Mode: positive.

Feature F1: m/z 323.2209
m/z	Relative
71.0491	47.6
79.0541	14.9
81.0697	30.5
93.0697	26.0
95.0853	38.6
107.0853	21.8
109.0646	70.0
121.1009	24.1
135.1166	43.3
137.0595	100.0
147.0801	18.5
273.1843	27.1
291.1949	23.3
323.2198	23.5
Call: Ion formula C19H31O4+; adduct and structure open. (p = 1.00). Elutes at 283 s.
Peaks: 71.0491 C4H7O+; 79.0541 C6H7+; 81.0697 C6H9+; 93.0697 C7H9+; 95.0853 C7H11+; 107.0853 C8H11+; 109.0646 C7H9O+; 135.1166 C10H15+; 137.0595 C8H9O2+; 147.0801 C10H11O+; 273.1843 C18H25O2+ (loss of CH6O2); 291.1949 C18H27O3+ (loss of CH4O); 323.2198 C19H31O4+ precursor

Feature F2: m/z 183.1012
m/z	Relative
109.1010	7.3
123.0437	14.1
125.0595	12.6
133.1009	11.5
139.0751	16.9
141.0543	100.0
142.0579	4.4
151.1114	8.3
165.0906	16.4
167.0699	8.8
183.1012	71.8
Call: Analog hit: 2-Methyl-5-(prop-1-en-2-yl)cyclohex-3-enone | C=C(C)C1C=CC(C)C(=O)C1 | [M+H]+ | delta +31.9898 | +O2. Formula C10H14O3, [M+H]+. The link is tentative. Elutes at 283 s.
Peaks: 109.1010 C8H13+ (loss of C2H2O3); 123.0437 C7H7O2+ (loss of C3H8O); 125.0595 C7H9O2+ (loss of C3H6O); 139.0751 C8H11O2+ (loss of C2H4O); 141.0543 C7H9O3+ (loss of C3H6); 165.0906 C10H13O2+ (loss of H2O); 183.1012 C10H15O3+ precursor

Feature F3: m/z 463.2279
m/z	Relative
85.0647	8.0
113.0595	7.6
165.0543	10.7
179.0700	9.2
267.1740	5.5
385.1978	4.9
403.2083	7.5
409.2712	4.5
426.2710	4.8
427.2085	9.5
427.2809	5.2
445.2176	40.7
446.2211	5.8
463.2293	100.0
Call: Likely formula C23H36O8 ([M+Na]+, ion C23H36NaO8+). (p = 0.95). Elutes at 283 s.
Peaks: 85.0647 C5H9O+; 113.0595 C6H9O2+; 165.0543 C9H9O3+; 179.0700 C10H11O3+; 385.1978 C21H30NaO5+ (loss of C2H6O3); 403.2083 C21H32NaO6+ (loss of C2H4O2); 445.2176 C23H34NaO7+ (loss of H2O); 463.2293 C23H36NaO8+ precursor

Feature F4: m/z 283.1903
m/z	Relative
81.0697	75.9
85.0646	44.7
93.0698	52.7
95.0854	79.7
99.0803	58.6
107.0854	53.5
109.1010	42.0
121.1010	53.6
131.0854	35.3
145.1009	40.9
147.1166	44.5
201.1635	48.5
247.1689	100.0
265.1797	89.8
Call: Ion formula C16H27O4+; adduct and structure open. (p = 1.00). Elutes at 283 s.
Peaks: 81.0697 C6H9+; 85.0646 C5H9O+; 93.0698 C7H9+; 95.0854 C7H11+; 99.0803 C6H11O+; 107.0854 C8H11+; 109.1010 C8H13+; 131.0854 C10H11+; 145.1009 C11H13+; 201.1635 C15H21+ (loss of CH6O4); 247.1689 C16H23O2+ (loss of 2 H2O); 265.1797 C16H25O3+ (loss of H2O)

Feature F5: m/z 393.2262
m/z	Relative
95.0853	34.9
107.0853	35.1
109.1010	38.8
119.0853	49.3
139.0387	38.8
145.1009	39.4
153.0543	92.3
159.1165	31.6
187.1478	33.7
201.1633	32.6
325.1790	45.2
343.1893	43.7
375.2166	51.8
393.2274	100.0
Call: Ion formula C22H33O6+; adduct and structure open. (p = 1.00). Elutes at 285 s.
Peaks: 95.0853 C7H11+; 107.0853 C8H11+; 109.1010 C8H13+; 119.0853 C9H11+; 139.0387 C7H7O3+; 145.1009 C11H13+; 153.0543 C8H9O3+; 159.1165 C12H15+; 187.1478 C14H19+; 201.1633 C15H21+; 325.1790 C21H25O3+ (loss of CH8O3); 343.1893 C21H27O4+ (loss of CH6O2); 375.2166 C22H31O5+ (loss of H2O); 393.2274 C22H33O6+ precursor

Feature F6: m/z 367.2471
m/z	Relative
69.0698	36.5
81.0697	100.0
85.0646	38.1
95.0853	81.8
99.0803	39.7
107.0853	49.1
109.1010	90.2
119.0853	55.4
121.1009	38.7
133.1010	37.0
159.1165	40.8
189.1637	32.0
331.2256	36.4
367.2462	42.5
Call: Ion formula C21H35O5+; adduct and structure open. (p = 1.00). Elutes at 285 s.
Peaks: 69.0698 C5H9+; 81.0697 C6H9+; 85.0646 C5H9O+; 95.0853 C7H11+; 99.0803 C6H11O+; 107.0853 C8H11+; 109.1010 C8H13+; 119.0853 C9H11+; 159.1165 C12H15+; 189.1637 C14H21+; 331.2256 C21H31O3+ (loss of 2 H2O); 367.2462 C21H35O5+ precursor

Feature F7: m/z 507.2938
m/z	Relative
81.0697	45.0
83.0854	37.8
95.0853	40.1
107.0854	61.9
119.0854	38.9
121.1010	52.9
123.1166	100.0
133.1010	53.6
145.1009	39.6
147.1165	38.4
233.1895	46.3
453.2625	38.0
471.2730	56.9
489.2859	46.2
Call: Ion formula C28H43O8+; adduct and structure open. (p = 0.98). Elutes at 285 s.
Peaks: 81.0697 C6H9+; 83.0854 C6H11+; 95.0853 C7H11+; 107.0854 C8H11+; 119.0854 C9H11+; 123.1166 C9H15+; 145.1009 C11H13+; 233.1895 C16H25O+; 453.2625 C28H37O5+ (loss of 3 H2O); 471.2730 C28H39O6+ (loss of 2 H2O)

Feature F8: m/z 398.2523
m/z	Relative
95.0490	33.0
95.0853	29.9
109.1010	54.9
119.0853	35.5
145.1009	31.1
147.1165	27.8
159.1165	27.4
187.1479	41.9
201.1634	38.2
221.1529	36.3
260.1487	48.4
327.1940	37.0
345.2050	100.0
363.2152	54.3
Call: Ion formula C21H36NO6+; adduct and structure open. (p = 0.95). Elutes at 285 s.
Peaks: 95.0490 C6H7O+; 95.0853 C7H11+; 109.1010 C8H13+; 119.0853 C9H11+; 145.1009 C11H13+; 159.1165 C12H15+; 187.1479 C14H19+; 201.1634 C15H21+; 221.1529 C14H21O2+; 260.1487 C12H22NO5+; 327.1940 C21H27O3+ (loss of H9NO3); 345.2050 C21H29O4+ (loss of 2 H2O + NH3); 363.2152 C21H31O5+ (loss of H2O + NH3)

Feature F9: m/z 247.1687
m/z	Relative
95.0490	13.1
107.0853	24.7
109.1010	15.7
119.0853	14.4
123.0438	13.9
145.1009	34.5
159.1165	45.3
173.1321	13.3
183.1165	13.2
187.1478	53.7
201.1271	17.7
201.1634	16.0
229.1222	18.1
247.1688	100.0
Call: Ion formula C16H23O2+; adduct and structure open. (p = 1.00) Co-elutes with F4, which gives this ion as a fragment: possibly formed in the source. Elutes at 286 s.
Peaks: 95.0490 C6H7O+; 107.0853 C8H11+; 109.1010 C8H13+; 119.0853 C9H11+; 123.0438 C7H7O2+; 145.1009 C11H13+; 159.1165 C12H15+ (loss of C4H8O2); 173.1321 C13H17+ (loss of C3H6O2); 183.1165 C14H15+ (loss of C2H8O2); 187.1478 C14H19+ (loss of C2H4O2); 201.1271 C14H17O+ (loss of C2H6O); 201.1634 C15H21+ (loss of CH2O2); 247.1688 C16H23O2+ precursor

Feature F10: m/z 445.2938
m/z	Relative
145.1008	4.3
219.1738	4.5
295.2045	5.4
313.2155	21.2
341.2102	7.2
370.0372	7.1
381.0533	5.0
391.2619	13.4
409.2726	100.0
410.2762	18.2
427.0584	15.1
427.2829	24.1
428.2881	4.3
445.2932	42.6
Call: Ion formula C27H41O5+; adduct and structure open. (p = 1.00). Elutes at 286 s.
Peaks: 145.1008 C11H13+; 219.1738 C15H23O+; 295.2045 C21H27O+; 313.2155 C21H29O2+; 341.2102 C22H29O3+; 391.2619 C27H35O2+ (loss of 3 H2O); 409.2726 C27H37O3+ (loss of 2 H2O); 427.2829 C27H39O4+ (loss of H2O); 445.2932 C27H41O5+ precursor

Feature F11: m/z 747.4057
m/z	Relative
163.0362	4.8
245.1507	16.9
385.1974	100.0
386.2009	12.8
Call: Ion formula C42H60NaO10+; adduct and structure open. Likely class: Naphthopyrans. (p = 0.97). Elutes at 286 s.
Peaks: 163.0362 C7H8NaO3+; 245.1507 C14H22NaO2+; 385.1974 C21H30NaO5+

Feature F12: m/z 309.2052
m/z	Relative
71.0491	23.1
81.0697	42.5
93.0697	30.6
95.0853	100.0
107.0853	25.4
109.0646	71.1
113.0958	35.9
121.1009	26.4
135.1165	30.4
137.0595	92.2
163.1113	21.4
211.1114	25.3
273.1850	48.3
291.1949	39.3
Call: Ion formula C18H29O4+; adduct and structure open. (p = 0.99). Elutes at 287 s.
Peaks: 71.0491 C4H7O+; 81.0697 C6H9+; 93.0697 C7H9+; 95.0853 C7H11+; 107.0853 C8H11+; 109.0646 C7H9O+; 113.0958 C7H13O+; 135.1165 C10H15+; 137.0595 C8H9O2+; 163.1113 C11H15O+; 211.1114 C15H15O+ (loss of C3H14O3); 273.1850 C18H25O2+ (loss of 2 H2O); 291.1949 C18H27O3+ (loss of H2O)

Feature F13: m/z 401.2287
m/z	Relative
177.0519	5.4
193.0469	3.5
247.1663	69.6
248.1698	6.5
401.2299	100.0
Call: Likely formula C22H34O5 ([M+Na]+, ion C22H34NaO5+). Likely class: Prenol lipids. (p = 1.00). Elutes at 287 s.
Peaks: 177.0519 C8H10NaO3+; 193.0469 C8H10NaO4+; 247.1663 C14H24NaO2+; 401.2299 C22H34NaO5+ precursor
Possible structures for C22H34O5 [M+Na]+ (probability): Tricycloalternarene 7b, COC1CCC2=C(CC3C(C(C)CCC(O)C(C)(C)O)=CCC3(C)O2)C1=O (0.09); Tricycloalternarene 7a, COC1CCC(=O)C2=C1OC1(C)CC=C(C(C)CCC(O)C(C)(C)O)C1C2 (0.07); other (0.84)

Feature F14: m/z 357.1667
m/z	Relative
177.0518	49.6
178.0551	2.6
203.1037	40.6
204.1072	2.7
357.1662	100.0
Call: Likely formula C19H26O5 ([M+Na]+, ion C19H26NaO5+). (p = 0.92). Elutes at 287 s.
Peaks: 177.0518 C8H10NaO3+; 203.1037 C11H16NaO2+; 357.1662 C19H26NaO5+ precursor

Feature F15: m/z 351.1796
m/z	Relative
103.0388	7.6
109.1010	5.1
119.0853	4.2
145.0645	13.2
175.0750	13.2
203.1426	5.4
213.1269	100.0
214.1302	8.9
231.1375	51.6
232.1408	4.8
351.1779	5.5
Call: Likely formula C19H26O6 ([M+H]+, ion C19H27O6+). (p = 0.97). Elutes at 287 s.
Peaks: 103.0388 C4H7O3+; 109.1010 C8H13+; 119.0853 C9H11+; 145.0645 C10H9O+; 175.0750 C11H11O2+; 203.1426 C14H19O+; 213.1269 C15H17O+; 231.1375 C15H19O2+; 351.1779 C19H27O6+ precursor

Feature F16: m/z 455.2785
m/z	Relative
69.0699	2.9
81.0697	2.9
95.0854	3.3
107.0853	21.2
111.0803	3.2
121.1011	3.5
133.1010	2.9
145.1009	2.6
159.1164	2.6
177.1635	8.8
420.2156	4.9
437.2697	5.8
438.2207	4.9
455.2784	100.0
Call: Ion formula C28H39O5+; adduct and structure open. (p = 1.00). Elutes at 288 s.
Peaks: 69.0699 C5H9+; 81.0697 C6H9+; 95.0854 C7H11+; 107.0853 C8H11+; 111.0803 C7H11O+; 145.1009 C11H13+; 159.1164 C12H15+; 177.1635 C13H21+; 455.2784 C28H39O5+ precursor

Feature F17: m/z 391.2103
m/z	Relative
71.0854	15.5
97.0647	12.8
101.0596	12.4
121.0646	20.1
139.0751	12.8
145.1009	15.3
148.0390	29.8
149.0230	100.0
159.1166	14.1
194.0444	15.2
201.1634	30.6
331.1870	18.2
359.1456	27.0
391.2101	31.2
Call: Ion formula C22H31O6+; adduct and structure open. (p = 0.98). Elutes at 288 s.
Peaks: 71.0854 C5H11+; 97.0647 C6H9O+; 101.0596 C5H9O2+; 121.0646 C8H9O+; 139.0751 C8H11O2+; 145.1009 C11H13+; 149.0230 C8H5O3+; 159.1166 C12H15+; 201.1634 C15H21+; 391.2101 C22H31O6+ precursor

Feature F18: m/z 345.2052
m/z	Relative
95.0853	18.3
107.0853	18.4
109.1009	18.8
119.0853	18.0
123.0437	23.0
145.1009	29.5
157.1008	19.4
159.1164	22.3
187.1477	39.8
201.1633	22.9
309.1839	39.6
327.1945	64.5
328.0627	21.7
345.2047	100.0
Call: Ion formula C21H29O4+; adduct and structure open. (p = 1.00). Elutes at 288 s.
Peaks: 95.0853 C7H11+; 107.0853 C8H11+; 109.1009 C8H13+; 119.0853 C9H11+; 123.0437 C7H7O2+; 145.1009 C11H13+; 157.1008 C12H13+; 159.1164 C12H15+; 187.1477 C14H19+; 201.1633 C15H21+; 309.1839 C21H25O2+ (loss of 2 H2O); 327.1945 C21H27O3+ (loss of H2O); 345.2047 C21H29O4+ precursor

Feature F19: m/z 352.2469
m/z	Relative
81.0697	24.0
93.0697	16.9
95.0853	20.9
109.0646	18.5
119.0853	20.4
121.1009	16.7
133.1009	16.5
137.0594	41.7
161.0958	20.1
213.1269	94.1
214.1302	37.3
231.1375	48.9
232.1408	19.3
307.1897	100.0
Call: Likely formula C20H30O4 ([M+NH4]+, ion C20H34NO4+). (p = 0.93). Elutes at 288 s.
Peaks: 81.0697 C6H9+; 93.0697 C7H9+; 95.0853 C7H11+; 109.0646 C7H9O+; 119.0853 C9H11+; 137.0594 C8H9O2+; 161.0958 C11H13O+; 307.1897 C18H27O4+ (loss of C2H7N)

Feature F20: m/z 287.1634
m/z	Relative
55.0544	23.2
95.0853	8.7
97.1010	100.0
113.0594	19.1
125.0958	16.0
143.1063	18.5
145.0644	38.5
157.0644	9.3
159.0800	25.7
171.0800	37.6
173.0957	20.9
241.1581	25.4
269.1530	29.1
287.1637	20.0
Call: Ion formula C18H23O3+; adduct and structure open. (p = 0.98). Elutes at 289 s.
Peaks: 55.0544 C4H7+; 95.0853 C7H11+; 97.1010 C7H13+; 113.0594 C6H9O2+; 125.0958 C8H13O+; 143.1063 C8H15O2+; 145.0644 C10H9O+; 157.0644 C11H9O+; 159.0800 C11H11O+; 171.0800 C12H11O+; 173.0957 C12H13O+; 241.1581 C17H21O+ (loss of CH2O2); 269.1530 C18H21O2+ (loss of H2O); 287.1637 C18H23O3+ precursor

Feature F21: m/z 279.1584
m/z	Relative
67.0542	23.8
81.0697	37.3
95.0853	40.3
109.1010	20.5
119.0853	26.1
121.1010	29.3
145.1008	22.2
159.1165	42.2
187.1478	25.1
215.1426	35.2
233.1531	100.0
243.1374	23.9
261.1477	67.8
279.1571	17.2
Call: Likely formula C16H22O4 ([M+H]+, ion C16H23O4+). (p = 0.93). Elutes at 289 s.
Peaks: 67.0542 C5H7+; 81.0697 C6H9+; 95.0853 C7H11+; 109.1010 C8H13+; 119.0853 C9H11+; 145.1008 C11H13+; 159.1165 C12H15+; 187.1478 C14H19+ (loss of C2H4O4); 215.1426 C15H19O+ (loss of CH2O2 + H2O); 233.1531 C15H21O2+ (loss of CH2O2); 243.1374 C16H19O2+ (loss of 2 H2O); 261.1477 C16H21O3+ (loss of H2O); 279.1571 C16H23O4+ precursor

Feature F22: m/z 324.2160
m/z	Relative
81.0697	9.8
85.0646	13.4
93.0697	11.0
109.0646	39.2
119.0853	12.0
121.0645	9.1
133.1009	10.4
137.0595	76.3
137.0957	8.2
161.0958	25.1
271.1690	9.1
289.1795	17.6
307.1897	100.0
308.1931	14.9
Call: Likely formula C18H26O4 ([M+NH4]+, ion C18H30NO4+). (p = 0.93). Elutes at 290 s.
Peaks: 81.0697 C6H9+; 85.0646 C5H9O+; 93.0697 C7H9+; 109.0646 C7H9O+; 119.0853 C9H11+; 121.0645 C8H9O+; 137.0595 C8H9O2+; 137.0957 C9H13O+; 161.0958 C11H13O+; 271.1690 C18H23O2+ (loss of 2 H2O + NH3); 289.1795 C18H25O3+ (loss of H2O + NH3); 307.1897 C18H27O4+ (loss of NH3)

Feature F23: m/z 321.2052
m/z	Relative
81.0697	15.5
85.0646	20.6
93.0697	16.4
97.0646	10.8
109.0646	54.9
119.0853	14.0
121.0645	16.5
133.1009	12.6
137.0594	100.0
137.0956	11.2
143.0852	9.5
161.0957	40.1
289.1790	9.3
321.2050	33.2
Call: Ion formula C19H29O4+; adduct and structure open. (p = 0.98). Elutes at 290 s.
Peaks: 81.0697 C6H9+; 85.0646 C5H9O+; 93.0697 C7H9+; 97.0646 C6H9O+; 109.0646 C7H9O+; 119.0853 C9H11+; 121.0645 C8H9O+; 137.0594 C8H9O2+; 137.0956 C9H13O+; 143.0852 C11H11+; 161.0957 C11H13O+; 289.1790 C18H25O3+ (loss of CH4O); 321.2050 C19H29O4+ precursor

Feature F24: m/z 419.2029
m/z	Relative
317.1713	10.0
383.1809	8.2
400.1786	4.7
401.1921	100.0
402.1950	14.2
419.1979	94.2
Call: Likely formula C21H32O7 ([M+Na]+, ion C21H32NaO7+). (p = 0.95). Elutes at 290 s.
Peaks: 317.1713 C17H26NaO4+; 401.1921 C21H30NaO6+ (loss of H2O)

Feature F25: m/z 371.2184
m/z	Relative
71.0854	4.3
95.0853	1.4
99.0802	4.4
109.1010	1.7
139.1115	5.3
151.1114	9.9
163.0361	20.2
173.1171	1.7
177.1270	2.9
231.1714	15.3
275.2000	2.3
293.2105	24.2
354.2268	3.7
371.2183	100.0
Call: Likely formula C21H32O4 ([M+Na]+, ion C21H32NaO4+). (p = 0.98). Elutes at 290 s.
Peaks: 71.0854 C5H11+; 95.0853 C7H11+; 99.0802 C6H11O+; 109.1010 C8H13+; 139.1115 C9H15O+; 151.1114 C10H15O+; 163.0361 C7H8NaO3+; 173.1171 C9H17O3+; 177.1270 C12H17O+; 231.1714 C14H24NaO+; 275.2000 C18H27O2+ (loss of C3H5NaO2); 293.2105 C18H29O3+ (loss of C3H3NaO); 371.2183 C21H32NaO4+ precursor

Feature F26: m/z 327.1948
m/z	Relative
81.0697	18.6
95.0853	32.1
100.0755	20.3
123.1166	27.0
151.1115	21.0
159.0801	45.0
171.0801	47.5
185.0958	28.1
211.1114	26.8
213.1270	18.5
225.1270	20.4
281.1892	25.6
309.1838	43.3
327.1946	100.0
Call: Ion formula C21H27O3+; adduct and structure open. (p = 1.00). Elutes at 291 s.
Peaks: 81.0697 C6H9+; 95.0853 C7H11+; 123.1166 C9H15+; 151.1115 C10H15O+; 159.0801 C11H11O+; 171.0801 C12H11O+; 185.0958 C13H13O+; 211.1114 C15H15O+; 213.1270 C15H17O+; 225.1270 C16H17O+; 281.1892 C20H25O+ (loss of CH2O2); 309.1838 C21H25O2+ (loss of H2O); 327.1946 C21H27O3+ precursor

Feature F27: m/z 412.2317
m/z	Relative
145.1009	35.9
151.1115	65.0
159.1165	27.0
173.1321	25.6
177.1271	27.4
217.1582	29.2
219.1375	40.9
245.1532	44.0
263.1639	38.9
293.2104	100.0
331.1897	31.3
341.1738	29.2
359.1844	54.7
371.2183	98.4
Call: Ion formula C21H34NO7+; adduct and structure open. (p = 0.93). Elutes at 291 s.
Peaks: 145.1009 C11H13+; 151.1115 C10H15O+; 159.1165 C12H15+; 173.1321 C13H17+; 177.1271 C12H17O+; 217.1582 C15H21O+; 219.1375 C14H19O2+; 245.1532 C16H21O2+; 263.1639 C16H23O3+; 293.2104 C18H29O3+; 331.1897 C20H27O4+ (loss of CH7NO3); 341.1738 C21H25O4+ (loss of H9NO3); 359.1844 C21H27O5+ (loss of 2 H2O + NH3)

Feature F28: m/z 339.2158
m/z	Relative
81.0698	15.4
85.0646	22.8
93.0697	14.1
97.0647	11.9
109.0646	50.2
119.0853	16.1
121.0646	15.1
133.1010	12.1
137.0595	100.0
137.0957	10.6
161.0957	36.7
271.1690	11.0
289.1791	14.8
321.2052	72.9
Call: Ion formula C19H31O5+; adduct and structure open. (p = 1.00). Elutes at 291 s.
Peaks: 81.0698 C6H9+; 85.0646 C5H9O+; 93.0697 C7H9+; 97.0647 C6H9O+; 109.0646 C7H9O+; 119.0853 C9H11+; 121.0646 C8H9O+; 137.0595 C8H9O2+; 137.0957 C9H13O+; 161.0957 C11H13O+; 271.1690 C18H23O2+ (loss of CH8O3); 289.1791 C18H25O3+ (loss of CH6O2); 321.2052 C19H29O4+ (loss of H2O)

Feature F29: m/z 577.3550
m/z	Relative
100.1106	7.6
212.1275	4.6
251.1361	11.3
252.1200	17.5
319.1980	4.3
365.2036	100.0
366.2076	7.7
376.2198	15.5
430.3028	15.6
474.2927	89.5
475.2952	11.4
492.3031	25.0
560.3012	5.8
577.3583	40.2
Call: Likely formula C28H50N4O7 ([M+Na]+, ion C28H50N4NaO7+). (p = 0.94). Elutes at 293 s.
Peaks: 212.1275 C11H18NO3+; 251.1361 C11H20N2NaO3+; 252.1200 C11H19NNaO4+; 365.2036 C17H30N2NaO5+; 376.2198 C18H31N3NaO4+; 430.3028 C23H41N3NaO3+; 474.2927 C24H41N3NaO5+; 492.3031 C24H43N3NaO6+ (loss of C4H7NO); 577.3583 C28H50N4NaO7+ precursor

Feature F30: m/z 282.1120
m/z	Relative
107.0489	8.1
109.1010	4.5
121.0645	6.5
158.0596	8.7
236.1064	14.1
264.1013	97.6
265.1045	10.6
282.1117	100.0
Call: Likely formula C17H15NO3 ([M+H]+, ion C17H16NO3+). (p = 0.93). Elutes at 293 s.
Peaks: 107.0489 C7H7O+; 121.0645 C8H9O+; 158.0596 C10H8NO+; 236.1064 C16H14NO+ (loss of CH2O2); 264.1013 C17H14NO2+ (loss of H2O); 282.1117 C17H16NO3+ precursor

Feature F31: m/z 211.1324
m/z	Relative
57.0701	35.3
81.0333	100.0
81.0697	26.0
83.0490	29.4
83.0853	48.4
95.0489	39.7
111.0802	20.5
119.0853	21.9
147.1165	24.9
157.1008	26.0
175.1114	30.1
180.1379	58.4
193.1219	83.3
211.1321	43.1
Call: Ion formula C12H19O3+; adduct and structure open. (p = 1.00). Elutes at 293 s.
Peaks: 57.0701 C4H9+; 81.0333 C5H5O+; 81.0697 C6H9+; 83.0490 C5H7O+; 83.0853 C6H11+; 95.0489 C6H7O+; 111.0802 C7H11O+; 119.0853 C9H11+ (loss of C3H8O3); 157.1008 C12H13+ (loss of 3 H2O); 175.1114 C12H15O+ (loss of 2 H2O); 193.1219 C12H17O2+ (loss of H2O); 211.1321 C12H19O3+ precursor
Possible structures for C12H18O3 [M+H]+ (probability): 2-furan-octanoic acid, O=C(O)CCCCCCCc1ccco1 (0.34); other (0.66)

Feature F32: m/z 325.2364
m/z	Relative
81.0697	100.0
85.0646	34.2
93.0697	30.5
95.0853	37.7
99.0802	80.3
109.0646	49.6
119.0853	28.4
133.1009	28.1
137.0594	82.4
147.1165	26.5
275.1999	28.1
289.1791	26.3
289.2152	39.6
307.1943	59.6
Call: Ion formula C19H33O4+; adduct and structure open. (p = 1.00). Elutes at 294 s.
Peaks: 81.0697 C6H9+; 85.0646 C5H9O+; 93.0697 C7H9+; 95.0853 C7H11+; 99.0802 C6H11O+; 109.0646 C7H9O+; 119.0853 C9H11+; 137.0594 C8H9O2+; 275.1999 C18H27O2+ (loss of CH6O2); 289.2152 C19H29O2+ (loss of 2 H2O)

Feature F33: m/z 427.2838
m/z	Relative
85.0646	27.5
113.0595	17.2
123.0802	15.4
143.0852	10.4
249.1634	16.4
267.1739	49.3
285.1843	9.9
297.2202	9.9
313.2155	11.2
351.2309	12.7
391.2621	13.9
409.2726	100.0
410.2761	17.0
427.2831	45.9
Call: Ion formula C27H39O4+; adduct and structure open. Likely class: Steroids and steroid derivatives. (p = 0.99). Elutes at 294 s.
Peaks: 85.0646 C5H9O+; 113.0595 C6H9O2+; 123.0802 C8H11O+; 143.0852 C11H11+; 249.1634 C19H21+; 267.1739 C19H23O+; 285.1843 C19H25O2+; 297.2202 C21H29O+; 313.2155 C21H29O2+; 351.2309 C24H31O2+ (loss of C3H8O2); 391.2621 C27H35O2+ (loss of 2 H2O); 409.2726 C27H37O3+ (loss of H2O); 427.2831 C27H39O4+ precursor

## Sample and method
Source: Alternaria
Mass spectrometer: Q Exactive
This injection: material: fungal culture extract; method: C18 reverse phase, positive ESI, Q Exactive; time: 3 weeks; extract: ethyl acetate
Dataset: Chemical and Genetic Fungal Diversity
Keywords: LCMS, ALTERNARIA
